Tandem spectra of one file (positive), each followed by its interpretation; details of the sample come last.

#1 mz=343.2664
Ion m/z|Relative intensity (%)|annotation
325.2566|45|C20H37OS+
123.1169|5|C9H15+
109.1011|16|C8H13+
95.0854|24|C7H11+
95.0159|100|C2H7O2S+
89.0599|5|
83.0858|11|C6H11+
81.0701|20|C6H9+
77.0056|13|C2H5OS+
67.0547|14|C5H7+
Best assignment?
Likely formula C20H38O2S ([M+H]+, ion C20H39O2S+). (p = 0.74). Eluted at 336 s.
Possible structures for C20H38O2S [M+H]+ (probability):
- CCCCCC=CCC=CCCCCCCCCS(=O)CCO (in silico): 18%
- none of these: 82%

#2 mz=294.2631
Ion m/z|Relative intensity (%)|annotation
277.2371|18|C15H33O4+
277.2147|14|
158.9643|5|
151.0966|58|C6H15O4+
133.0860|28|
90.9766|25|
89.0598|100|
85.1013|18|C6H13+
71.0858|45|C5H11+
57.0704|27|C4H9+
What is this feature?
Likely formula C15H32O4 ([M+NH4]+, ion C15H36NO4+). Likely class: Organooxygen compounds. (p = 0.99). Eluted at 350 s.
Possible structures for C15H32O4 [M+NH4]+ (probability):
- 2-[2-(2-nonoxyethoxy)ethoxy]ethanol, CCCCCCCCCOCCOCCOCCO: 49%
- 2-[2-[2-(7-methyloctoxy)ethoxy]ethoxy]ethanol, CC(C)CCCCCCOCCOCCOCCO: 4%
- 2-[2-[2-(6-methyloctoxy)ethoxy]ethoxy]ethanol, CCC(C)CCCCCOCCOCCOCCO: 4%
- none of these: 43%

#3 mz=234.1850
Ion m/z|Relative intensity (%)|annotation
234.1852|100|C15H24NO+ (precursor)
178.1222|9|C11H16NO+
105.0335|89|C7H5O+
Annotation?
The ion is C15H24NO+. Likely class: Benzene and substituted derivatives. (p = 1.00). Eluted at 356 s.

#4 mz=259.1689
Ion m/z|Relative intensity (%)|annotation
259.1692|100|C17H23O2+ (precursor)
240.2684|13|
203.1066|38|C13H15O2+
188.0828|6|C12H12O2+•
147.0656|7|
129.0548|8|
111.0441|7|C6H7O2+
101.0599|5|C5H9O2+
92.8599|3|
57.0703|27|C4H9+
Annotation?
The ion is C17H23O2+. (p = 0.99). Eluted at 358 s.

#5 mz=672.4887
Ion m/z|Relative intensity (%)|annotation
175.1328|15|C9H19O3+
117.0911|34|C6H13O2+
115.0754|24|C6H11O2+
59.0496|100|C3H7O+
57.0340|7|C3H5O+
What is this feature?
Likely formula C33H66O12 ([M+NH4]+, ion C33H70NO12+). Likely class: Organooxygen compounds. (p = 0.97). Eluted at 345 s.
Possible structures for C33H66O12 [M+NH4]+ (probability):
- CC(O)COC(C)COC(C)COC(C)COC(C)COC(C)COC(C)COC(C)COC(C)COC(C)COCC1CO1 (in silico): 8%
- CC(CO)OCC(C)OCC(C)OCC(C)OCC(C)OCC(C)OCC(C)OCC(C)OCC(C)OCC(C)OCC1CO1 (in silico): 3%
- none of these: 89%

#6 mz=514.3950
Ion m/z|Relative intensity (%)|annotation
512.1137|8|
389.1974|8|
284.7544|7|
215.7783|7|
177.1118|11|C8H17O4+
133.0860|47|C6H13O3+
95.8665|6|
89.0597|100|C4H9O2+
71.0859|40|C5H11+
57.0704|10|C4H9+
What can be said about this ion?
Likely formula C25H52O9 ([M+NH4]+, ion C25H56NO9+). Likely class: Organooxygen compounds. (p = 0.93). Eluted at 355 s.
Possible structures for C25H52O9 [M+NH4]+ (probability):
- CCCCCCCCCOCCOCCOCCOCCOCCOCCOCCOCCO: 46%
- CC(C)CCCCCCOCCOCCOCCOCCOCCOCCOCCOCCO (in silico): 3%
- none of these: 51%

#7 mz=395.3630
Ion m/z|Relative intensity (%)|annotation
395.3636|100|C24H47N2O2+ (precursor)
378.3546|4|
377.3523|33|C24H45N2O+
227.1233|4|
197.2012|61|C12H25N2+
180.1749|4|C12H22N+
What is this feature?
Best ion formula, uncertain: C24H47N2O2+. (p = 0.78). Eluted at 354 s.
Possible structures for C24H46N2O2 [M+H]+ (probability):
- 1,14-diazacyclohexacosane-2,15-dione, O=C1CCCCCCCCCCCNC(=O)CCCCCCCCCCCN1: 35%
- none of these: 65%

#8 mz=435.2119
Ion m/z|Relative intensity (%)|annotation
435.2131|9|C18H37NaO8P+ (precursor)
322.1466|5|
321.1437|100|
221.0555|9|C6H15NaO5P+
203.0445|8|C6H13NaO4P+
146.9819|27|C2H5NaO4P+
115.0752|37|C6H11O2+
90.9766|4|
What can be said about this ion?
Likely formula C18H37O8P ([M+Na]+, ion C18H37NaO8P+). Likely class: Organic phosphoric acids and derivatives. (p = 0.97). Eluted at 371 s.
Possible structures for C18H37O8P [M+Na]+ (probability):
- bis(2-butoxyethyl) 2-(4-oxobutoxy)ethyl phosphate, CCCCOCCOP(=O)(OCCOCCCC)OCCOCCCC=O: 11%
- CCCCOCCOP(=O)(OCCOCCCC)OCCOC(=O)CCC (in silico): 8%
- CCCCOCCOP(=O)(OCCOCCCC)OCCOC(=O)C(C)C (in silico): 3%
- none of these: 78%

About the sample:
Sample: blank or medium control
